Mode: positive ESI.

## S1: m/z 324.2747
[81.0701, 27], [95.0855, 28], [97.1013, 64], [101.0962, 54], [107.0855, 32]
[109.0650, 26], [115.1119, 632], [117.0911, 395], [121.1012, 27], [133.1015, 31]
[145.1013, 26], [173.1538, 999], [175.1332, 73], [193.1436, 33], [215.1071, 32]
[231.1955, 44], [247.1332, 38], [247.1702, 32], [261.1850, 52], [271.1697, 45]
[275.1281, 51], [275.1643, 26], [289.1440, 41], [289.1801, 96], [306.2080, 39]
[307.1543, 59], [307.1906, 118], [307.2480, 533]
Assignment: Ion C16H38NO5+, likely [M+NH4]+ of C16H34O5; structure open. Likely class: Organooxygen compounds. Estimated probability 0.97. RT 9.2 min.
Ranked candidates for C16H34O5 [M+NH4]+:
- CCCCOCC(C)OCC(C)OCC(C)OCC(C)O: 45%
- 3-[3-[3-(3-butoxypropoxy)propoxy]propoxy]propan-1-ol, CCCCOCCCOCCCOCCCOCCCO: 16%
- 2-[2-[2-(2-butoxypropoxy)propoxy]propoxy]propan-1-ol, CCCCOC(C)COC(C)COC(C)COC(C)CO: 4%
- not listed: 35%
Peak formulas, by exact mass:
- 97.1013 C7H13+
- 101.0962 C6H13O+
- 115.1119 C7H15O+
- 117.0911 C6H13O2+
- 173.1538 C10H21O2+
- 175.1332 C9H19O3+
- 231.1955 C13H27O3+
- 307.2480 C16H35O5+

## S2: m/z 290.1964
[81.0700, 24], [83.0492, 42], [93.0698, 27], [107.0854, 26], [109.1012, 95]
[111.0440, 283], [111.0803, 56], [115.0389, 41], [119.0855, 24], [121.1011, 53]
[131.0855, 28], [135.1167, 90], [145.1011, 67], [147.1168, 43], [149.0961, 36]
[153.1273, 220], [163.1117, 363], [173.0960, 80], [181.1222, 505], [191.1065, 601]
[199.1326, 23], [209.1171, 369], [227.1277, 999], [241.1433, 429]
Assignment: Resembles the [M+NH4]+ spectrum of 4-Oxododecanedioic acid (O=C(O)CCCCCCCC(=O)CCC(=O)O, m/z 262.1649); the precursor differs by +C2H4. Formula C14H24O5, [M+NH4]+. Suggests C2H4 more (chain two carbons longer, or two methyls). The formula is firmer than the structure. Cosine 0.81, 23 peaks. RT 9.2 min.
Peak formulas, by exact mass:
- 83.0492 C5H7O+
- 93.0698 C7H9+
- 107.0854 C8H11+
- 109.1012 C8H13+
- 111.0440 C6H7O2+
- 111.0803 C7H11O+
- 119.0855 C9H11+
- 121.1011 C9H13+
- 135.1167 C10H15+
- 145.1011 C11H13+
- 147.1168 C11H15+
- 149.0961 C10H13O+
- 153.1273 C10H17O+
- 163.1117 C11H15O+
- 173.0960 C12H13O+
- 181.1222 C11H17O2+
- 191.1065 C12H15O2+
- 209.1171 C12H17O3+
- 227.1277 C12H19O4+

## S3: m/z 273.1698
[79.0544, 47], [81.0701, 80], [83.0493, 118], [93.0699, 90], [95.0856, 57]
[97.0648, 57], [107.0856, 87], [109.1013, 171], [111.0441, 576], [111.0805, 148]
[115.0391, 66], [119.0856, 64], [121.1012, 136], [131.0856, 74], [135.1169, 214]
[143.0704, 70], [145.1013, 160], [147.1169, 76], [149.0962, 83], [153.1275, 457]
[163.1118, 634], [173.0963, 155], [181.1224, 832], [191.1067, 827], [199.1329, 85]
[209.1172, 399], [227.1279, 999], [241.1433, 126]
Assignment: Ion C14H25O5+, likely [M+H]+ of C14H24O5; structure open. Estimated probability 1.00. RT 9.2 min.
Peak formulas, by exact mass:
- 79.0544 C6H7+
- 81.0701 C6H9+
- 83.0493 C5H7O+
- 93.0699 C7H9+
- 95.0856 C7H11+
- 97.0648 C6H9O+
- 107.0856 C8H11+
- 109.1013 C8H13+
- 111.0441 C6H7O2+
- 111.0805 C7H11O+
- 115.0391 C5H7O3+
- 119.0856 C9H11+
- 121.1012 C9H13+
- 131.0856 C10H11+
- 135.1169 C10H15+
- 143.0704 C7H11O3+
- 145.1013 C11H13+
- 147.1169 C11H15+
- 149.0962 C10H13O+
- 153.1275 C10H17O+
- 163.1118 C11H15O+
- 173.0963 C12H13O+
- 181.1224 C11H17O2+
- 191.1067 C12H15O2+
- 199.1329 C11H19O3+
- 209.1172 C12H17O3+
- 227.1279 C12H19O4+
- 241.1433 C13H21O4+

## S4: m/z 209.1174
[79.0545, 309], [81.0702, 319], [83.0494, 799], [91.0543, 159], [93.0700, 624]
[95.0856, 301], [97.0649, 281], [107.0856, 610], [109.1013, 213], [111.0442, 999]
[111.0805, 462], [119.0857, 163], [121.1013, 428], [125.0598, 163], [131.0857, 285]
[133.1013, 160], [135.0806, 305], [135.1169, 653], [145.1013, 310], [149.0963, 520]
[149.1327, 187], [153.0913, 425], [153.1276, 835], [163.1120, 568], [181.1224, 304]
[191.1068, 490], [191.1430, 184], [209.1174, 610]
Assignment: The ion is C12H17O3+. Estimated probability 1.00. Possibly an in-source product of S2. RT 9.2 min.
Peak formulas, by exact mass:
- 79.0545 C6H7+
- 81.0702 C6H9+
- 83.0494 C5H7O+
- 91.0543 C7H7+
- 93.0700 C7H9+
- 95.0856 C7H11+
- 97.0649 C6H9O+
- 107.0856 C8H11+
- 109.1013 C8H13+
- 111.0442 C6H7O2+
- 111.0805 C7H11O+
- 119.0857 C9H11+
- 121.1013 C9H13+
- 125.0598 C7H9O2+
- 131.0857 C10H11+
- 133.1013 C10H13+
- 135.0806 C9H11O+
- 135.1169 C10H15+
- 145.1013 C11H13+
- 149.0963 C10H13O+
- 153.0913 C9H13O2+
- 153.1276 C10H17O+
- 163.1120 C11H15O+
- 181.1224 C11H17O2+
- 191.1068 C12H15O2+
- 209.1174 C12H17O3+ precursor

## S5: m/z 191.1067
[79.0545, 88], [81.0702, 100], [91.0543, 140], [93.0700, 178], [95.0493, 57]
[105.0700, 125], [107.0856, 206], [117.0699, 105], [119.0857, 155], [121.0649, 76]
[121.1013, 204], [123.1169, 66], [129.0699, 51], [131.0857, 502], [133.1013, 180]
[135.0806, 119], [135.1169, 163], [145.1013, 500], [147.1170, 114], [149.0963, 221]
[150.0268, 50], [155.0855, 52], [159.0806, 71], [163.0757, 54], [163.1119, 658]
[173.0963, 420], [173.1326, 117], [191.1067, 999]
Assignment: The ion is C12H15O2+. Estimated probability 1.00. RT 9.2 min.
Peak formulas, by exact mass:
- 79.0545 C6H7+
- 81.0702 C6H9+
- 91.0543 C7H7+
- 93.0700 C7H9+
- 95.0493 C6H7O+
- 105.0700 C8H9+
- 107.0856 C8H11+
- 117.0699 C9H9+
- 119.0857 C9H11+
- 121.0649 C8H9O+
- 121.1013 C9H13+
- 129.0699 C10H9+
- 131.0857 C10H11+
- 133.1013 C10H13+
- 135.0806 C9H11O+
- 135.1169 C10H15+
- 145.1013 C11H13+
- 147.1170 C11H15+
- 149.0963 C10H13O+
- 155.0855 C12H11+
- 159.0806 C11H11O+
- 163.0757 C10H11O2+
- 163.1119 C11H15O+
- 173.0963 C12H13O+
- 191.1067 C12H15O2+ precursor

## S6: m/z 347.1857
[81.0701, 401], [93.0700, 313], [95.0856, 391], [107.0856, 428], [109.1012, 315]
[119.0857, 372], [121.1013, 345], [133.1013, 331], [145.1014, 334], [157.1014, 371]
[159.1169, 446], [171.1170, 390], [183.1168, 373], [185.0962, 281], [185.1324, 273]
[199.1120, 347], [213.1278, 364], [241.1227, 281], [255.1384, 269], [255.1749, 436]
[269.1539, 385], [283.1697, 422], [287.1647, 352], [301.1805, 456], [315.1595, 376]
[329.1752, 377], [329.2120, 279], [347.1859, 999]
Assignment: The ion is C20H27O5+. Estimated probability 1.00. RT 9.3 min.
Peak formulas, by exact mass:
- 81.0701 C6H9+
- 93.0700 C7H9+
- 95.0856 C7H11+
- 107.0856 C8H11+
- 109.1012 C8H13+
- 119.0857 C9H11+
- 121.1013 C9H13+
- 133.1013 C10H13+
- 145.1014 C11H13+
- 157.1014 C12H13+
- 159.1169 C12H15+
- 171.1170 C13H15+
- 183.1168 C14H15+
- 185.0962 C13H13O+
- 185.1324 C14H17+
- 199.1120 C14H15O+
- 213.1278 C15H17O+
- 241.1227 C16H17O2+
- 255.1384 C17H19O2+
- 255.1749 C18H23O+
- 269.1539 C18H21O2+
- 283.1697 C19H23O2+
- 287.1647 C18H23O3+
- 301.1805 C19H25O3+
- 315.1595 C19H23O4+
- 329.1752 C20H25O4+
- 347.1859 C20H27O5+ precursor

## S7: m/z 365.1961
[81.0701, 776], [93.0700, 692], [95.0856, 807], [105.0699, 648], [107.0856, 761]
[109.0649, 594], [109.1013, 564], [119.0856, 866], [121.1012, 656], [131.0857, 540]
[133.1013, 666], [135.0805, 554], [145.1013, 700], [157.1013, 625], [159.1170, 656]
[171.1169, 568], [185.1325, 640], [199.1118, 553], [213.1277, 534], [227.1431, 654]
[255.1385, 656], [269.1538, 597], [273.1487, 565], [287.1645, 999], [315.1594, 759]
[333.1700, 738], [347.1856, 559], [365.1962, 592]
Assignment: The ion is C20H29O6+. Estimated probability 1.00. RT 9.3 min.
Peak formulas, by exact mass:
- 81.0701 C6H9+
- 93.0700 C7H9+
- 95.0856 C7H11+
- 105.0699 C8H9+
- 107.0856 C8H11+
- 109.0649 C7H9O+
- 109.1013 C8H13+
- 119.0856 C9H11+
- 121.1012 C9H13+
- 131.0857 C10H11+
- 133.1013 C10H13+
- 135.0805 C9H11O+
- 145.1013 C11H13+
- 157.1013 C12H13+
- 159.1170 C12H15+
- 171.1169 C13H15+
- 185.1325 C14H17+
- 199.1118 C14H15O+
- 213.1277 C15H17O+
- 227.1431 C16H19O+
- 255.1385 C17H19O2+
- 269.1538 C18H21O2+
- 273.1487 C17H21O3+
- 287.1645 C18H23O3+
- 315.1594 C19H23O4+
- 333.1700 C19H25O5+
- 347.1856 C20H27O5+
- 365.1962 C20H29O6+ precursor

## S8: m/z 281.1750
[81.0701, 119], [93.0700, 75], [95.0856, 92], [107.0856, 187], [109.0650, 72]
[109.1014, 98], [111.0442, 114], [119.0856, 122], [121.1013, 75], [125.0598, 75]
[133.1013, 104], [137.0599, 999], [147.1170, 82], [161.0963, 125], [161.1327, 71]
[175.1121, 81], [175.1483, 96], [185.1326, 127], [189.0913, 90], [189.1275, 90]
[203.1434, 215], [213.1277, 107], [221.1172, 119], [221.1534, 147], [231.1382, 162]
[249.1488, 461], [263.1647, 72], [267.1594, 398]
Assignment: Ion C16H25O4+, likely [M+H]+ of C16H24O4; structure open. Estimated probability 0.85. RT 9.3 min.
Peak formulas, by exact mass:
- 81.0701 C6H9+
- 93.0700 C7H9+
- 95.0856 C7H11+
- 107.0856 C8H11+
- 109.0650 C7H9O+
- 109.1014 C8H13+
- 111.0442 C6H7O2+
- 119.0856 C9H11+
- 121.1013 C9H13+
- 125.0598 C7H9O2+
- 133.1013 C10H13+
- 137.0599 C8H9O2+
- 147.1170 C11H15+
- 161.0963 C11H13O+
- 161.1327 C12H17+
- 175.1121 C12H15O+
- 175.1483 C13H19+
- 185.1326 C14H17+
- 189.1275 C13H17O+
- 203.1434 C14H19O+
- 213.1277 C15H17O+
- 221.1172 C13H17O3+
- 221.1534 C14H21O2+
- 231.1382 C15H19O2+
- 249.1488 C15H21O3+
- 263.1647 C16H23O3+
- 267.1594 C15H23O4+

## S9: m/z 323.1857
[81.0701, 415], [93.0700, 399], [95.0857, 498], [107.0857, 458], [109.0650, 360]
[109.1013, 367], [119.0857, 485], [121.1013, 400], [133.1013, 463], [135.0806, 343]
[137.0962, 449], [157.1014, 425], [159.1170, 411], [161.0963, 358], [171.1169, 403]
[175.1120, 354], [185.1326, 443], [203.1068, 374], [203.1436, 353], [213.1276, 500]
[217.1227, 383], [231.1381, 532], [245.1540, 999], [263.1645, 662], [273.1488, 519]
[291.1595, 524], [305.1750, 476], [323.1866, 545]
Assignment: Ion C18H27O5+, likely [M+H]+ of C18H26O5; structure open. Estimated probability 0.88. RT 9.4 min.
Peak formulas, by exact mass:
- 81.0701 C6H9+
- 93.0700 C7H9+
- 95.0857 C7H11+
- 107.0857 C8H11+
- 109.0650 C7H9O+
- 109.1013 C8H13+
- 119.0857 C9H11+
- 121.1013 C9H13+
- 133.1013 C10H13+
- 135.0806 C9H11O+
- 137.0962 C9H13O+
- 157.1014 C12H13+
- 159.1170 C12H15+
- 161.0963 C11H13O+
- 171.1169 C13H15+
- 175.1120 C12H15O+
- 185.1326 C14H17+
- 203.1068 C13H15O2+
- 203.1436 C14H19O+
- 213.1276 C15H17O+
- 217.1227 C14H17O2+
- 231.1381 C15H19O2+
- 245.1540 C16H21O2+
- 263.1645 C16H23O3+
- 273.1488 C17H21O3+
- 291.1595 C17H23O4+
- 305.1750 C18H25O4+
- 323.1866 C18H27O5+ precursor

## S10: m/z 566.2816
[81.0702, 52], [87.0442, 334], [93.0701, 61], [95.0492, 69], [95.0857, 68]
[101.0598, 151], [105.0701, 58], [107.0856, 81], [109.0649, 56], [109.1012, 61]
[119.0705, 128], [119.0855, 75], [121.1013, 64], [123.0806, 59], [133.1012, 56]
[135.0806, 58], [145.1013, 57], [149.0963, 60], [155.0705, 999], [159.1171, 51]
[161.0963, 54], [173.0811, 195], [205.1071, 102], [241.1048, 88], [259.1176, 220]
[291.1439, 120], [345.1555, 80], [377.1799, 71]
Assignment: Ion C25H44NO13+, likely [M+NH4]+ of C25H40O13; structure open. Estimated probability 0.98. RT 9.4 min.
Peak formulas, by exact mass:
- 81.0702 C6H9+
- 87.0442 C4H7O2+
- 93.0701 C7H9+
- 95.0492 C6H7O+
- 95.0857 C7H11+
- 101.0598 C5H9O2+
- 105.0701 C8H9+
- 107.0856 C8H11+
- 109.0649 C7H9O+
- 109.1012 C8H13+
- 119.0705 C5H11O3+
- 119.0855 C9H11+
- 121.1013 C9H13+
- 123.0806 C8H11O+
- 133.1012 C10H13+
- 135.0806 C9H11O+
- 145.1013 C11H13+
- 149.0963 C10H13O+
- 155.0705 C8H11O3+
- 159.1171 C12H15+
- 161.0963 C11H13O+
- 173.0811 C8H13O4+
- 205.1071 C9H17O5+
- 259.1176 C12H19O6+
- 291.1439 C13H23O7+
- 345.1555 C16H25O8+

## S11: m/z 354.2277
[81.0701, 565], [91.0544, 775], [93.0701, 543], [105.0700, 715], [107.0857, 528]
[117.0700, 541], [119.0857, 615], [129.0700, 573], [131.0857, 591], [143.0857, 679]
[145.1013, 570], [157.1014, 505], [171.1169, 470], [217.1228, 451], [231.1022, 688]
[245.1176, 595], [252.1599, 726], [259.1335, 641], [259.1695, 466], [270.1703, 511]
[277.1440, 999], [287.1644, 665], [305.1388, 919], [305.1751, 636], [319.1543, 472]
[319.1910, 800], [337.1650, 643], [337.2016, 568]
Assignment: The ion is C19H32NO5+. Estimated probability 0.99. RT 9.4 min.
Peak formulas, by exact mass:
- 81.0701 C6H9+
- 91.0544 C7H7+
- 93.0701 C7H9+
- 105.0700 C8H9+
- 107.0857 C8H11+
- 117.0700 C9H9+
- 119.0857 C9H11+
- 129.0700 C10H9+
- 131.0857 C10H11+
- 143.0857 C11H11+
- 145.1013 C11H13+
- 157.1014 C12H13+
- 171.1169 C13H15+
- 252.1599 C14H22NO3+
- 259.1335 C16H19O3+
- 259.1695 C17H23O2+
- 270.1703 C14H24NO4+
- 277.1440 C16H21O4+
- 287.1644 C18H23O3+
- 305.1751 C18H25O4+
- 319.1910 C19H27O4+
- 337.2016 C19H29O5+

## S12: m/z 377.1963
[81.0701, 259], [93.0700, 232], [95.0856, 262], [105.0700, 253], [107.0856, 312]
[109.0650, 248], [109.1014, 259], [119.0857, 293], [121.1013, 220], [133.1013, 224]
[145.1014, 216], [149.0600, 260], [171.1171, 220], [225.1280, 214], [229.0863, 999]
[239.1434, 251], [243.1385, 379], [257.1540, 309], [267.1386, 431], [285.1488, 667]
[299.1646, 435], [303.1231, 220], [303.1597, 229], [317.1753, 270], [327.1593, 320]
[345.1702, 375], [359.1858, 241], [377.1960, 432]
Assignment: The ion is C21H29O6+. Estimated probability 1.00. RT 9.4 min.
Peak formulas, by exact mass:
- 81.0701 C6H9+
- 93.0700 C7H9+
- 95.0856 C7H11+
- 105.0700 C8H9+
- 107.0856 C8H11+
- 109.0650 C7H9O+
- 109.1014 C8H13+
- 119.0857 C9H11+
- 121.1013 C9H13+
- 133.1013 C10H13+
- 145.1014 C11H13+
- 149.0600 C9H9O2+
- 171.1171 C13H15+
- 225.1280 C16H17O+
- 229.0863 C14H13O3+
- 239.1434 C17H19O+
- 243.1385 C16H19O2+
- 257.1540 C17H21O2+
- 267.1386 C18H19O2+
- 285.1488 C18H21O3+
- 299.1646 C19H23O3+
- 303.1231 C17H19O5+
- 303.1597 C18H23O4+
- 317.1753 C19H25O4+
- 327.1593 C20H23O4+
- 345.1702 C20H25O5+
- 359.1858 C21H27O5+
- 377.1960 C21H29O6+ precursor

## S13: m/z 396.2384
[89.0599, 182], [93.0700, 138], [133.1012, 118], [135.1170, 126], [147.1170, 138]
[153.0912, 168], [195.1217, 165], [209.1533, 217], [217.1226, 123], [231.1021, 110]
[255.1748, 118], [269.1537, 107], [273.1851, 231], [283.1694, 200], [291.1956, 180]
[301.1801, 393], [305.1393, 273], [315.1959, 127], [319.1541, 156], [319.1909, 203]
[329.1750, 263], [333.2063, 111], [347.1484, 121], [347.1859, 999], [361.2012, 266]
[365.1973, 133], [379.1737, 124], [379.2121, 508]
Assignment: Ion C21H34NO6+, likely [M+NH4]+ of C21H30O6; structure open. Estimated probability 0.96. RT 9.4 min.
Peak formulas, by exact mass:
- 93.0700 C7H9+
- 133.1012 C10H13+
- 135.1170 C10H15+
- 147.1170 C11H15+
- 153.0912 C9H13O2+
- 209.1533 C13H21O2+
- 217.1226 C14H17O2+
- 255.1748 C18H23O+
- 269.1537 C18H21O2+
- 273.1851 C18H25O2+
- 283.1694 C19H23O2+
- 291.1956 C18H27O3+
- 301.1801 C19H25O3+
- 315.1959 C20H27O3+
- 319.1541 C18H23O5+
- 319.1909 C19H27O4+
- 329.1750 C20H25O4+
- 333.2063 C20H29O4+
- 347.1859 C20H27O5+
- 361.2012 C21H29O5+
- 365.1973 C20H29O6+
- 379.2121 C21H31O6+

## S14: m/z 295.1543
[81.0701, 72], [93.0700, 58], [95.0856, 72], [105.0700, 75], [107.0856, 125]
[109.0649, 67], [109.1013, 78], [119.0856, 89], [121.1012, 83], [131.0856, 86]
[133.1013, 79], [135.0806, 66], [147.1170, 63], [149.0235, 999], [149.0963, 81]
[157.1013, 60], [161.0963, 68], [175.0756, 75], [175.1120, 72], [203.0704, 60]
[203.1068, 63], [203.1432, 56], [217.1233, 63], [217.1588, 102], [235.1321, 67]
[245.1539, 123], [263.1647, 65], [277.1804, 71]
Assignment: Ion C16H23O5+, likely [M+H]+ of C16H22O5; structure open. Likely class: Benzene and substituted derivatives. Estimated probability 0.94. RT 9.4 min.
Peak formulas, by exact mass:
- 81.0701 C6H9+
- 93.0700 C7H9+
- 95.0856 C7H11+
- 105.0700 C8H9+
- 107.0856 C8H11+
- 109.0649 C7H9O+
- 109.1013 C8H13+
- 119.0856 C9H11+
- 121.1012 C9H13+
- 131.0856 C10H11+
- 133.1013 C10H13+
- 135.0806 C9H11O+
- 147.1170 C11H15+
- 149.0235 C8H5O3+
- 149.0963 C10H13O+
- 157.1013 C12H13+
- 161.0963 C11H13O+
- 175.0756 C11H11O2+
- 175.1120 C12H15O+
- 203.1068 C13H15O2+
- 203.1432 C14H19O+
- 217.1233 C14H17O2+
- 217.1588 C15H21O+

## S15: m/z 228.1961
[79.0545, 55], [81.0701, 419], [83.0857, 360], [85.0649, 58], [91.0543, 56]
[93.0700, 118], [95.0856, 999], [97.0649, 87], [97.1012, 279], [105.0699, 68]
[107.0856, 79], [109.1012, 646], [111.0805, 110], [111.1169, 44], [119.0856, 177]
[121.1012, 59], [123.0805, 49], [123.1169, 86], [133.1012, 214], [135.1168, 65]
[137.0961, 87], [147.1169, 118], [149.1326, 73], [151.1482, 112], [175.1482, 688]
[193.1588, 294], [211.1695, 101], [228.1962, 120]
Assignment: The ion is C13H26NO2+. Estimated probability 1.00. RT 9.4 min.
Peak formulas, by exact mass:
- 79.0545 C6H7+
- 81.0701 C6H9+
- 83.0857 C6H11+
- 85.0649 C5H9O+
- 91.0543 C7H7+
- 93.0700 C7H9+
- 95.0856 C7H11+
- 97.0649 C6H9O+
- 97.1012 C7H13+
- 105.0699 C8H9+
- 107.0856 C8H11+
- 109.1012 C8H13+
- 111.0805 C7H11O+
- 111.1169 C8H15+
- 119.0856 C9H11+
- 121.1012 C9H13+
- 123.0805 C8H11O+
- 123.1169 C9H15+
- 133.1012 C10H13+
- 135.1168 C10H15+
- 147.1169 C11H15+
- 149.1326 C11H17+
- 151.1482 C11H19+
- 175.1482 C13H19+
- 193.1588 C13H21O+
- 211.1695 C13H23O2+
- 228.1962 C13H26NO2+ precursor

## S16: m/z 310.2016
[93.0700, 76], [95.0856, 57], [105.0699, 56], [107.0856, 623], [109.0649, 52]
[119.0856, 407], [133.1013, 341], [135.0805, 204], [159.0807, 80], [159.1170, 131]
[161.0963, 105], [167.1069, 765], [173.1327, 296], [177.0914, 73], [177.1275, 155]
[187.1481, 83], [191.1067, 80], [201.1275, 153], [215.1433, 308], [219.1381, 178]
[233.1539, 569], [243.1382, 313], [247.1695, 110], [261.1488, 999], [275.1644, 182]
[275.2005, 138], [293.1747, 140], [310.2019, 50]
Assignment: Ion C17H28NO4+, likely [M+NH4]+ of C17H24O4; structure open. Estimated probability 1.00. RT 9.4 min.
Peak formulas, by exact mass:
- 93.0700 C7H9+
- 95.0856 C7H11+
- 105.0699 C8H9+
- 107.0856 C8H11+
- 109.0649 C7H9O+
- 119.0856 C9H11+
- 133.1013 C10H13+
- 135.0805 C9H11O+
- 159.0807 C11H11O+
- 159.1170 C12H15+
- 161.0963 C11H13O+
- 167.1069 C10H15O2+
- 173.1327 C13H17+
- 177.0914 C11H13O2+
- 177.1275 C12H17O+
- 187.1481 C14H19+
- 191.1067 C12H15O2+
- 201.1275 C14H17O+
- 215.1433 C15H19O+
- 219.1381 C14H19O2+
- 233.1539 C15H21O2+
- 243.1382 C16H19O2+
- 247.1695 C16H23O2+
- 261.1488 C16H21O3+
- 275.1644 C17H23O3+
- 293.1747 C17H25O4+
- 310.2019 C17H28NO4+ precursor

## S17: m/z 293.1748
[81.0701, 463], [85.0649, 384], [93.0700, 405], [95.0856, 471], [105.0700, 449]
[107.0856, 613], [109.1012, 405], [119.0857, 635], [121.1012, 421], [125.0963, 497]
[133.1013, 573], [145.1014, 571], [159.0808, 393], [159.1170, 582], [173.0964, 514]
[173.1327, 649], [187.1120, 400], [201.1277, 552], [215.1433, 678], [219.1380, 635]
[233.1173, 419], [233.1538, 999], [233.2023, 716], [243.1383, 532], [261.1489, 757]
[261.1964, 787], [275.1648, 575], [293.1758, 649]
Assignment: The ion is C17H25O4+. Estimated probability 1.00. RT 9.5 min.
Peak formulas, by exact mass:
- 81.0701 C6H9+
- 85.0649 C5H9O+
- 93.0700 C7H9+
- 95.0856 C7H11+
- 105.0700 C8H9+
- 107.0856 C8H11+
- 109.1012 C8H13+
- 119.0857 C9H11+
- 121.1012 C9H13+
- 125.0963 C8H13O+
- 133.1013 C10H13+
- 145.1014 C11H13+
- 159.0808 C11H11O+
- 159.1170 C12H15+
- 173.0964 C12H13O+
- 173.1327 C13H17+
- 187.1120 C13H15O+
- 201.1277 C14H17O+
- 215.1433 C15H19O+
- 219.1380 C14H19O2+
- 233.1173 C14H17O3+
- 233.1538 C15H21O2+
- 243.1383 C16H19O2+
- 261.1489 C16H21O3+
- 275.1648 C17H23O3+
- 293.1758 C17H25O4+ precursor

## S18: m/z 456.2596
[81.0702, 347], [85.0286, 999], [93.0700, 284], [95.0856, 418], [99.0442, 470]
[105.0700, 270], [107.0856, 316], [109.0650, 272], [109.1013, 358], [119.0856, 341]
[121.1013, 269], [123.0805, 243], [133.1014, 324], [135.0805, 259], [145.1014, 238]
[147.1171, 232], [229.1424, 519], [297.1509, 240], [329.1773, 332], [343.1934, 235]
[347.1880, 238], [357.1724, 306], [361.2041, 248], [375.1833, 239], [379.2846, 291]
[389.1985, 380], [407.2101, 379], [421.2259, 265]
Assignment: Ion C23H38NO8+, likely [M+NH4]+ of C23H34O8; structure open. Estimated probability 0.98. RT 9.5 min.
Peak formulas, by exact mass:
- 81.0702 C6H9+
- 85.0286 C4H5O2+
- 93.0700 C7H9+
- 95.0856 C7H11+
- 99.0442 C5H7O2+
- 105.0700 C8H9+
- 107.0856 C8H11+
- 109.0650 C7H9O+
- 109.1013 C8H13+
- 119.0856 C9H11+
- 121.1013 C9H13+
- 123.0805 C8H11O+
- 133.1014 C10H13+
- 135.0805 C9H11O+
- 145.1014 C11H13+
- 147.1171 C11H15+

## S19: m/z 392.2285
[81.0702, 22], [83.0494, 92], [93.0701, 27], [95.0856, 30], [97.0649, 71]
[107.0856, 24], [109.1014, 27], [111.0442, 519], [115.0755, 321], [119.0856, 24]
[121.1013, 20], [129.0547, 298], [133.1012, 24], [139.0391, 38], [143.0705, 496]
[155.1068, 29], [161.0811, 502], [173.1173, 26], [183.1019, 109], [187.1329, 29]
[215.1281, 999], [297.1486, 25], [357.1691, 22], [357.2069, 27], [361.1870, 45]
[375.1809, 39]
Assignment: Ion C18H34NO8+, likely [M+NH4]+ of C18H30O8; structure open. Estimated probability 0.98. RT 9.5 min.
Ranked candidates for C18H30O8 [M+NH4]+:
- COC(=O)CCCCC(=O)OCCCCOC(=O)CCCCC(=O)OC: 27%
- not listed: 73%
Peak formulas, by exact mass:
- 83.0494 C5H7O+
- 97.0649 C6H9O+
- 111.0442 C6H7O2+
- 115.0755 C6H11O2+
- 129.0547 C6H9O3+
- 143.0705 C7H11O3+
- 161.0811 C7H13O4+
- 183.1019 C10H15O3+
- 215.1281 C11H19O4+
- 361.1870 C17H29O8+

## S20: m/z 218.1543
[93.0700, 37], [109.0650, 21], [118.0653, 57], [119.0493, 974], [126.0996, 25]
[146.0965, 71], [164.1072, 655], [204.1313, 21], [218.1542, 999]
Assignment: Ion C14H20NO+, likely [M+H]+ of C14H19NO; structure open. Estimated probability 0.98. RT 9.5 min.
Peak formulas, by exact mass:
- 118.0653 C8H8N+
- 119.0493 C8H7O+
- 146.0965 C10H12N+
- 164.1072 C10H14NO+
- 218.1542 C14H20NO+ precursor

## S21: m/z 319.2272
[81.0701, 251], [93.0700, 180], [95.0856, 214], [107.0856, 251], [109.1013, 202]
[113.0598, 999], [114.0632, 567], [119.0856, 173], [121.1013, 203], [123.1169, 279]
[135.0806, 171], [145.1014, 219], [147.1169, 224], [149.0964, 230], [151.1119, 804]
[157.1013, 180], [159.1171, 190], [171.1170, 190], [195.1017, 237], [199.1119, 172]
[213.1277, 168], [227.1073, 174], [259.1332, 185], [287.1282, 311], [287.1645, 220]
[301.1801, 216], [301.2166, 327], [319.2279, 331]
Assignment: The ion is C20H31O3+. Estimated probability 1.00. RT 9.5 min.
Peak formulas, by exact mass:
- 81.0701 C6H9+
- 93.0700 C7H9+
- 95.0856 C7H11+
- 107.0856 C8H11+
- 109.1013 C8H13+
- 113.0598 C6H9O2+
- 119.0856 C9H11+
- 121.1013 C9H13+
- 123.1169 C9H15+
- 135.0806 C9H11O+
- 145.1014 C11H13+
- 147.1169 C11H15+
- 149.0964 C10H13O+
- 151.1119 C10H15O+
- 157.1013 C12H13+
- 159.1171 C12H15+
- 171.1170 C13H15+
- 195.1017 C11H15O3+
- 301.2166 C20H29O2+
- 319.2279 C20H31O3+ precursor

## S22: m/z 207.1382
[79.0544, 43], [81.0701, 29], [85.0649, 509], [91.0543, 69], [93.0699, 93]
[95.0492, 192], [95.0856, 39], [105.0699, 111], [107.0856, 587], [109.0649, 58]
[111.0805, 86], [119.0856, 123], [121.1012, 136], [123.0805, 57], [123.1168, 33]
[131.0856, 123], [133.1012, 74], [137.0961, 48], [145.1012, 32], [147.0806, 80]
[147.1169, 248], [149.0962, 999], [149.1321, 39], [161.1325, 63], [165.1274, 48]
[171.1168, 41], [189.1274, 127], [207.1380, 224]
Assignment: The ion is C13H19O2+. Estimated probability 1.00. RT 9.6 min.
Peak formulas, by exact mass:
- 79.0544 C6H7+
- 85.0649 C5H9O+
- 91.0543 C7H7+
- 93.0699 C7H9+
- 95.0492 C6H7O+
- 105.0699 C8H9+
- 107.0856 C8H11+
- 109.0649 C7H9O+
- 111.0805 C7H11O+
- 119.0856 C9H11+
- 121.1012 C9H13+
- 123.0805 C8H11O+
- 131.0856 C10H11+
- 133.1012 C10H13+
- 137.0961 C9H13O+
- 147.0806 C10H11O+
- 147.1169 C11H15+
- 149.0962 C10H13O+
- 161.1325 C12H17+
- 165.1274 C11H17O+
- 171.1168 C13H15+
- 189.1274 C13H17O+
- 207.1380 C13H19O2+ precursor

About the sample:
Source given for the study: environmental samples
Mass spectrometer: Q Exactive
Study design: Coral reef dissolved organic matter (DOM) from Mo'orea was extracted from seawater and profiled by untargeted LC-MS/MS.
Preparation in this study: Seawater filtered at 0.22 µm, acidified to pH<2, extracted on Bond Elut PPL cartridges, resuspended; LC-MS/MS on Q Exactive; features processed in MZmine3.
Method: Q Exactive LC-MS/MS, PPL extract
Material: seawater DOM (PPL extract)
Setting: coral reef, Mo'orea
Title: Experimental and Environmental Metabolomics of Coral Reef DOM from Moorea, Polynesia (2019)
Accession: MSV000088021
